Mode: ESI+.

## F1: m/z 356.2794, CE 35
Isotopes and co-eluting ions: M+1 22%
85.028(1.00) "C4H5O2+",
356.279(0.39) "precursor",
297.206(0.06) "C17H29O4+ (C3H9N lost)"
Result: Level 3: CAR 13:1 | C20H37NO4 | [M+H]+. Double-bond position and branching are not determined. tR 10.2 min.

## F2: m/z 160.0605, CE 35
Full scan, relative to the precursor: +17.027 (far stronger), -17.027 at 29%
86.060(1.00) "C4H8NO+ (C2H2O3 lost)",
132.066(0.97) "C5H10NO3+ (CO lost)",
56.050(0.91) "C3H6N+",
74.060(0.57) "C3H8NO+ (C3H2O3 lost)",
51.940(0.56),
114.055(0.36) "C5H8NO2+ (CH2O2 lost)",
88.039(0.25) "C3H6NO2+ (C3H4O2 lost)",
60.045(0.23) "C2H6NO+",
114.948(0.22),
102.055(0.20) "C4H8NO2+ (C2H2O2 lost)",
118.065(0.18),
69.951(0.16),
160.061(0.15) "precursor",
96.938(0.14)
Result: Ion formula C6H10NO4+; adduct and structure open. Likely class: Carboxylic acids and derivatives. tR 9.6 min.

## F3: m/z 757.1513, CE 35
110.072(1.00),
129.103(0.48) "C6H13N2O+",
86.097(0.48) "C5H12N+",
120.081(0.43),
84.081(0.41) "C5H10N+",
185.165(0.17) "C10H21N2O+",
136.076(0.16),
209.104(0.13),
141.103(0.12) "C7H13N2O+",
159.092(0.10),
169.098(0.09),
181.109(0.08),
213.160(0.08) "C11H21N2O2+",
212.104(0.07)
Result: Level 4: C23H31F3N4O21 | [M+H]+. tR 10.1 min.

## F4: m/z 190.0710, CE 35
102.055(1.00) "C4H8NO2+ (C3H4O3 lost)",
103.058(0.68),
56.050(0.68) "C3H6N+",
86.060(0.64) "C4H8NO+",
144.065(0.45) "C6H10NO3+ (CH2O2 lost)",
57.053(0.44),
74.060(0.19) "C3H8NO+",
85.052(0.16),
58.065(0.14) "C3H8N+",
84.960(0.13),
84.045(0.12) "C4H6NO+",
116.071(0.09) "C5H10NO2+ (C2H2O3 lost)",
130.050(0.07) "C5H8NO3+ (C2H4O2 lost)",
131.058(0.07)
Result: Ion formula C7H12NO5+; adduct and structure open. tR 9.5 min.

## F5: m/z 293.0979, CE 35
160.061(1.00) "C6H10NO4+ (*CCN(CC(=O)O)CC(=O)O)",
132.066(0.88) "C5H10NO3+",
86.060(0.22) "C4H8NO+",
114.055(0.17) "C5H8NO2+",
74.060(0.13) "C3H8NO+",
88.039(0.09) "C3H6NO2+",
102.055(0.05) "C4H8NO2+",
293.098(0.05) "precursor",
60.045(0.05) "C2H6NO+",
91.054(0.05)
Result: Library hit: EDTA; C10H16N2O8; [M+H]+; O=C(O)CN(CCN(CC(=O)O)CC(=O)O)CC(=O)O. tR 10.2 min.

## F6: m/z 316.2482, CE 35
85.028(1.00) "C4H5O2+",
106.086(0.90) "C4H12NO2+",
88.076(0.75) "C4H10NO+",
298.274(0.34),
70.065(0.30) "C4H8N+",
71.086(0.30) "C5H11+",
316.248(0.27) "precursor",
85.101(0.16) "C6H13+",
73.028(0.15) "C3H5O2+",
270.279(0.08),
98.060(0.07) "C5H8NO+",
86.060(0.07) "C4H8NO+",
244.263(0.07) "C15H34NO+ (C2O3 lost)",
116.071(0.06) "C5H10NO2+"
Result: Ion formula C17H34NO4+; adduct and structure open. tR 10.2 min.

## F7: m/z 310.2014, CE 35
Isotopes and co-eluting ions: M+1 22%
85.029(1.00) "C4H5O2+",
86.032(0.28),
109.045(0.12),
81.070(0.12) "C6H9+",
252.132(0.08),
79.055(0.06) "C6H7+",
82.074(0.05),
122.105(0.04)
Result: Ion formula C17H28NO4+; adduct and structure open. Likely class: Fatty Acyls. tR 8.7 min.

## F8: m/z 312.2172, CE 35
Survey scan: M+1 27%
85.028(1.00) "C4H5O2+",
312.217(0.26) "precursor",
109.101(0.09) "C8H13+",
67.054(0.08) "C5H7+",
60.081(0.07) "C3H10N+",
253.143(0.07) "C14H21O4+ (C3H9N lost)",
151.111(0.05) "C10H15O+"
Result: Level 3: CAR 10:2 | C17H29NO4 | [M+H]+. tR 9.6 min.

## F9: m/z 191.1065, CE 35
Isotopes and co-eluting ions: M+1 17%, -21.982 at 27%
117.070(1.00) "C9H9+ (C3H6O2 lost)",
145.101(0.43) "C11H13+ (CH2O2 lost)",
91.054(0.17) "C7H7+",
107.049(0.11) "C7H7O+ (C5H8O lost)",
106.892(0.08),
61.997(0.08)
Result: Ion formula C12H15O2+; adduct and structure open. tR 10.0 min.

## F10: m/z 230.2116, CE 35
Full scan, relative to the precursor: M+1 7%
58.065(1.00) "C3H8N+",
230.211(0.23) "precursor",
118.086(0.15) "C5H12NO2+"
Result: Ion formula C13H28NO2+; adduct and structure open. tR 9.8 min.
Possible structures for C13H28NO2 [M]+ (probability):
  (2-methoxy-2-oxoethyl)-dimethyl-octylazanium, CCCCCCCC[N+](C)(C)CC(=O)OC, p=0.25
  not listed, p=0.75

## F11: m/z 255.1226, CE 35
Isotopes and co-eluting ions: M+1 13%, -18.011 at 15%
181.086(1.00) "C10H13O3+ (C3H6O2 lost)",
195.102(0.27) "C11H15O3+ (C2H4O2 lost)",
163.075(0.10) "C10H11O2+ (C3H8O3 lost)",
223.097(0.08) "C12H15O4+ (CH4O lost)",
153.054(0.06) "C8H9O3+",
139.039(0.04) "C7H7O3+"
Result: Ion formula C13H19O5+; adduct and structure open. tR 10.3 min.

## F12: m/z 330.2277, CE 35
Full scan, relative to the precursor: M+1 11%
85.028(1.00) "C4H5O2+",
330.228(0.32) "precursor",
81.070(0.08) "C6H9+",
243.065(0.07),
253.143(0.07) "C14H21O4+ (C3H11NO lost)",
141.127(0.06) "C9H17O+",
123.117(0.06) "C9H15+",
60.081(0.05) "C3H10N+",
305.065(0.05),
287.056(0.05)
Result: [M+H]+ of CAR 10:1;O, C17H31NO5 (rule-based lipid annotation). tR 8.2 min.

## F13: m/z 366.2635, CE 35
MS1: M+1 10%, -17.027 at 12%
85.028(1.00) "C4H5O2+",
366.263(0.50) "precursor",
81.070(0.09) "C6H9+",
93.070(0.08) "C7H9+",
67.054(0.08) "C5H7+",
107.086(0.06) "C8H11+",
109.101(0.06) "C8H13+",
79.054(0.06) "C6H7+",
163.148(0.06) "C12H19+",
148.925(0.05),
119.086(0.05) "C9H11+",
95.086(0.05) "C7H11+",
121.102(0.05) "C9H13+",
333.863(0.04)
Result: Ion formula C21H36NO4+; adduct and structure open. Likely class: Fatty Acyls. tR 10.2 min.

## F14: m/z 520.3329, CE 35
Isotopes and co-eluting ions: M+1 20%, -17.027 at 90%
89.060(1.00) "C4H9O2+",
133.086(0.70) "C6H13O3+",
503.306(0.45) "C22H47O12+ (NH3 lost)",
177.112(0.19) "C8H17O4+",
520.332(0.12) "precursor",
177.087(0.08),
87.044(0.08) "C4H7O2+",
221.138(0.06) "C10H21O5+",
102.055(0.05)
Result: C22H46O12, [M+NH4]+: undecaethylene glycol or an isomer (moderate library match). OCCOCCOCCOCCOCCOCCOCCOCCOCCOCCOCCO. tR 7.7 min.

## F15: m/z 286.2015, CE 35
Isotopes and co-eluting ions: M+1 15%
85.028(1.00) "C4H5O2+",
86.032(0.33),
60.081(0.08) "C3H10N+",
228.131(0.07)
Result: acylcarnitine; CAR 8:1; C15H27NO4; [M+H]+. tR 8.0 min.

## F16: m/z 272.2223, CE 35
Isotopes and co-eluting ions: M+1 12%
100.076(1.00) "C5H10NO+",
272.222(0.28) "precursor",
160.097(0.12) "C7H14NO3+"
Result: Ion C15H30NO3+, likely [M+H]+ of C15H29NO3; structure open. tR 9.8 min.

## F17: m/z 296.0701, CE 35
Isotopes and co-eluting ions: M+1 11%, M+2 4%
134.060(1.00) "C8H8NO+",
108.044(0.57) "C6H6NO+",
65.039(0.42) "C5H5+",
136.076(0.34) "C8H10NO+",
200.017(0.31),
188.082(0.23) "C10H10N3O+",
160.087(0.23) "C9H10N3+",
93.034(0.17) "C6H5O+",
93.057(0.17) "C6H7N+•",
146.071(0.14) "C8H8N3+",
92.050(0.13) "C6H6N+",
99.055(0.13) "C4H7N2O+",
135.063(0.11),
162.066(0.10) "C8H8N3O+"
Result: Formula C12H13N3O4S, ion [M+H]+. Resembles Acetyl-sulfamethoxazole (CC(=O)Nc1ccc(S(=O)(=O)Nc2cc(C)on2)cc1) but not peak for peak; possibly an isomer. tR 7.8 min.

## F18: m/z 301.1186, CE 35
255.113(1.00) "C15H15N2O2+ (CH2O2 lost)",
283.108(0.39) "C16H15N2O3+ (H2O lost)",
241.097(0.36) "C14H13N2O2+ (C2H4O2 lost)",
227.118(0.34) "C14H15N2O+ (C2H2O3 lost)",
85.028(0.22) "C4H5O2+",
213.102(0.17) "C13H13N2O+ (C3H4O3 lost)",
240.089(0.14) "C14H12N2O2+•",
112.100(0.13),
212.095(0.11) "C13H12N2O+•",
227.082(0.10) "C13H11N2O2+ (C3H6O2 lost)",
301.121(0.10) "precursor",
84.960(0.09),
239.081(0.09) "C14H11N2O2+ (C2H6O2 lost)",
210.091(0.08) "C14H12NO+ (C2H5NO3 lost)"
Result: Ion C16H17N2O4+, likely [M+H]+ of C16H16N2O4; structure open. tR 9.1 min.

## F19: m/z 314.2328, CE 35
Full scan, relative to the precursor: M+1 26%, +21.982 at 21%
85.028(1.00) "C4H5O2+",
314.232(0.27) "precursor",
153.127(0.10) "C10H17O+",
255.159(0.09) "C14H23O4+ (C3H9N lost)",
69.070(0.08) "C5H9+",
60.081(0.07) "C3H10N+",
109.101(0.06) "C8H13+",
81.070(0.05) "C6H9+"
Result: [M+H]+ of CAR 10:1, C17H31NO4 (rule-based lipid annotation). tR 9.8 min.

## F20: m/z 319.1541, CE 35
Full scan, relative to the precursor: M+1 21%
161.060(1.00) "C10H9O2+",
133.065(0.95) "C9H9O+",
277.107(0.69) "C15H17O5+ (C3H6 lost)",
235.060(0.65) "C12H11O5+ (C6H12 lost)",
188.083(0.52) "C12H12O2+•",
189.055(0.42) "C11H9O3+",
319.154(0.41) "precursor",
173.060(0.41) "C11H9O2+",
97.028(0.40) "C5H5O2+",
145.065(0.38) "C10H9O+",
231.102(0.33) "C14H15O3+ (C4H8O2 lost)",
173.096(0.33) "C12H13O+",
259.097(0.30) "C15H15O4+ (C3H8O lost)",
189.091(0.30) "C12H13O2+"
Result: Ion C18H23O5+, likely [M+H]+ of C18H22O5; structure open. tR 10.3 min.

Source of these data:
Acquired on: Thermo Orbitrap ID-X tribrid
Run type: pooled QC
Sample: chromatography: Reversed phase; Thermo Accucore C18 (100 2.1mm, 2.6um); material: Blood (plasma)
Data set: Metabolomics of COVID patients
Accession: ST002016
